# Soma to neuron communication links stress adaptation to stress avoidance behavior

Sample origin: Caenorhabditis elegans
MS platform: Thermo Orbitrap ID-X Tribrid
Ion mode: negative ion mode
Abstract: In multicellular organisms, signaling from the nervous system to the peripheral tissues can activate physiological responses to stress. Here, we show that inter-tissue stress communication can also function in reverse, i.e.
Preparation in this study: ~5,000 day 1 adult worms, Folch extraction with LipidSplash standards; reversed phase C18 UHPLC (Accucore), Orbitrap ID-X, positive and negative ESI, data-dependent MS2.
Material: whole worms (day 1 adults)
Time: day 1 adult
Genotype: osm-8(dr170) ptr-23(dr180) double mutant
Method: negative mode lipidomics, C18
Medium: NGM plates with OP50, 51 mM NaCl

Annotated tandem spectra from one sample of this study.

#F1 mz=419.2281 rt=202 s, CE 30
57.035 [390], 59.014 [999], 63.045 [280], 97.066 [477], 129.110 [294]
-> The ion is C20H35O9-.
Fragment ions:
  57.035: C3H5O-
  59.014: C2H3O2-
  63.045: C2H7O2-
  97.066: C6H9O-

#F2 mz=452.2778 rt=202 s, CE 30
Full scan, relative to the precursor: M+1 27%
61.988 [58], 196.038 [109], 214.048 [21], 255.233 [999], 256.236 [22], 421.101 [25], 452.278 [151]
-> lysophosphatidylethanolamine; LPE 16:0; C21H44NO7P; [M-H]-.
Fragment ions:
  196.038: C5H11NO5P-
  255.233: C16H31O2-
  452.278: C21H43NO7P- (precursor)

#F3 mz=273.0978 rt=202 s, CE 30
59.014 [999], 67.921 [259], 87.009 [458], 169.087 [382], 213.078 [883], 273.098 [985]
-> The ion is C12H17O7-.
Fragment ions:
  59.014: C2H3O2-
  87.009: C3H3O3-
  169.087: C9H13O3-
  273.098: C12H17O7- (precursor)

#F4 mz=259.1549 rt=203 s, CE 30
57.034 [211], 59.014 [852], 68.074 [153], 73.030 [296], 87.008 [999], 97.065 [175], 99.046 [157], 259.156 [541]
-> The ion is C13H23O5-.
Fragment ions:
  57.034: C3H5O-
  59.014: C2H3O2-
  73.030: C3H5O2-
  87.008: C3H3O3-
  97.065: C6H9O-
  99.046: C5H7O2-
  259.156: C13H23O5- (precursor)

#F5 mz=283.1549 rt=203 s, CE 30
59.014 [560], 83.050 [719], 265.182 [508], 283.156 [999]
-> The ion is C15H23O5-.
Fragment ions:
  59.014: C2H3O2-
  83.050: C5H7O-
  283.156: C15H23O5- (precursor)

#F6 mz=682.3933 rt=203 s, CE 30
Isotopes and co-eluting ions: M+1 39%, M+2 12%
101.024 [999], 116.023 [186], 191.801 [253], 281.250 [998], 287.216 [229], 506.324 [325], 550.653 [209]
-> No annotation.

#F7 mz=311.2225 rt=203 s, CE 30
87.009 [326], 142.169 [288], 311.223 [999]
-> The ion is C18H31O4-. This ion alone may not settle the call.
Fragment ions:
  87.009: C3H3O3-
  311.223: C18H31O4- (precursor)

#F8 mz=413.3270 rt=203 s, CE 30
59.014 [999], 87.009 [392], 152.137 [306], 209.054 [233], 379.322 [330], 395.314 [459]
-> The ion is C24H45O5-.
Fragment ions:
  59.014: C2H3O2-
  87.009: C3H3O3-

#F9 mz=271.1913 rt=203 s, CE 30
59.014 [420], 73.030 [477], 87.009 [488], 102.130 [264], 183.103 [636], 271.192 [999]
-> The ion is C15H27O4-.
Fragment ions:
  59.014: C2H3O2-
  73.030: C3H5O2-
  87.009: C3H3O3-
  183.103: C10H15O3-
  271.192: C15H27O4- (precursor)

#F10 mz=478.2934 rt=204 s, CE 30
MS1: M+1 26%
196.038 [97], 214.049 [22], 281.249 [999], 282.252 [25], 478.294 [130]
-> Fragments are those of a lysophosphatidylethanolamine. Mass fits LPE 18:1, C23H46NO7P, as [M-H]-.
Fragment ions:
  196.038: C5H11NO5P-
  281.249: C18H33O2-
  478.294: C23H45NO7P- (precursor)

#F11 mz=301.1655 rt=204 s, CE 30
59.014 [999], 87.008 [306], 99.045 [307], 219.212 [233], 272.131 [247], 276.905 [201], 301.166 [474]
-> The ion is C15H25O6-.
Fragment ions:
  59.014: C2H3O2-
  87.008: C3H3O3-
  99.045: C5H7O2-
  301.166: C15H25O6- (precursor)

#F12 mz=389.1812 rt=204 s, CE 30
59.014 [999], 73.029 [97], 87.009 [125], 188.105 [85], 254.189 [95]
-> The ion is C18H29O9-.
Fragment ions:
  59.014: C2H3O2-
  73.029: C3H5O2-
  87.009: C3H3O3-
